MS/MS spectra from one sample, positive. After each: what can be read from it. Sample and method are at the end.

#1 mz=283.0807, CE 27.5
283.0795 (2, precursor), 265.0703 (5, C13H13O6+ (loss of H2O)), 139.0387 (10, C7H7O3+), 121.0285 (100, C7H5O2+), 111.0441 (2), 109.0286 (3, C6H5O2+), 95.0495 (5), 85.0289 (5, C4H5O2+), 81.0340 (5, C5H5O+), 69.0342 (4, C4H5O+)
Result: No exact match. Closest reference: Glucopyranose, 1-O-[(2E)-3-(2-hydroxyphenyl)-1-oxo-2-propen-1-yl]-, O=C(C=Cc1ccccc1O)OC1OC(CO)C(O)C(O)C1O ([M+H-H2O]+ 309.0969), shifted by -26.0157 (-C2H2). Ion formula C13H15O7+. The formula is firmer than the structure. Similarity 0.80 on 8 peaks.

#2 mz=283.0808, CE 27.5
265.1068 (6), 265.0709 (7, C13H13O6+ (loss of H2O)), 253.1068 (15), 181.0493 (19, C9H9O4+), 139.0388 (9, C7H7O3+), 121.0285 (100, C7H5O2+), 95.0495 (6, C6H7O+), 85.0290 (5, C4H5O2+), 81.0341 (10, C5H5O+), 69.0342 (5, C4H5O+)
Result: The ion is C13H15O7+. Confidence 1.00.

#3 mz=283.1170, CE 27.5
283.1176 (55, precursor), 265.1069 (18, C14H17O5+ (loss of H2O)), 265.0709 (8), 253.1066 (60, C13H17O5+ (loss of CH2O)), 181.0492 (74, C9H9O4+), 139.0388 (9, C7H7O3+), 121.0284 (100, C7H5O2+), 85.0288 (8, C4H5O2+), 81.0340 (10, C5H5O+), 69.0341 (7, C4H5O+)
Result: The ion is C14H19O6+. Confidence 0.98.

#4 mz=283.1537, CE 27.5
283.1537 (26, precursor), 265.1433 (50, C15H21O4+ (loss of H2O)), 247.1325 (27, C15H19O3+ (loss of 2 H2O)), 187.1116 (20, C13H15O+ (loss of C2H8O4)), 159.1167 (21, C12H15+), 145.1011 (19, C11H13+), 121.0285 (100, C7H5O2+), 119.0857 (19, C9H11+), 111.0443 (39, C6H7O2+), 105.0702 (26, C8H9+)
Result: C15H23O5+; most likely C15H22O5 as [M+H]+. No structure assigned. Confidence 0.84.
Chance of each structure for C15H22O5 [M+H]+: CC(C=CC1(O)C2(C)COC1(C)CC(O)C2)=CC(=O)O: 0.21 | artemisinin, CC1CCC2C(C)C(=O)OC3OC4(C)CCC1C32OO4: 0.11 | Scirpentriol, CC1=CC2OC3C(O)C(O)C(C)(C2(CO)CC1)C31CO1: 0.04 | CC1C2(O)CC34CC(=O)OC3(CC(O)C4C)C1(C)CO2: 0.03 | not listed: 0.61

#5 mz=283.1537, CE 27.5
283.1534 (35, precursor), 265.1427 (24), 159.1167 (23, C12H15+), 145.1010 (33, C11H13+), 142.0863 (28), 121.0649 (28, C8H9O+), 121.0285 (100, C7H5O2+), 119.0856 (25, C9H11+), 105.0701 (28, C8H9+), 81.0705 (23, C6H9+)
Result: C15H23O5+; most likely C15H22O5 as [M+H]+. No structure assigned. Confidence 0.80.
Chance of each structure for C15H22O5 [M+H]+: artemisinin, CC1CCC2C(C)C(=O)OC3OC4(C)CCC1C32OO4: 0.08 | CC1=COC2OC3(C)CCC4C(C)C(O)CC1C24OO3: 0.04 | CC1CCC2C(C)(C=O)OC3OC4(C)CCC1C32OO4: 0.03 | not listed: 0.85

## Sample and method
Organism listed for the study: Quercus aliena var. acutiserrata
Instrument: Q Exactive
Study: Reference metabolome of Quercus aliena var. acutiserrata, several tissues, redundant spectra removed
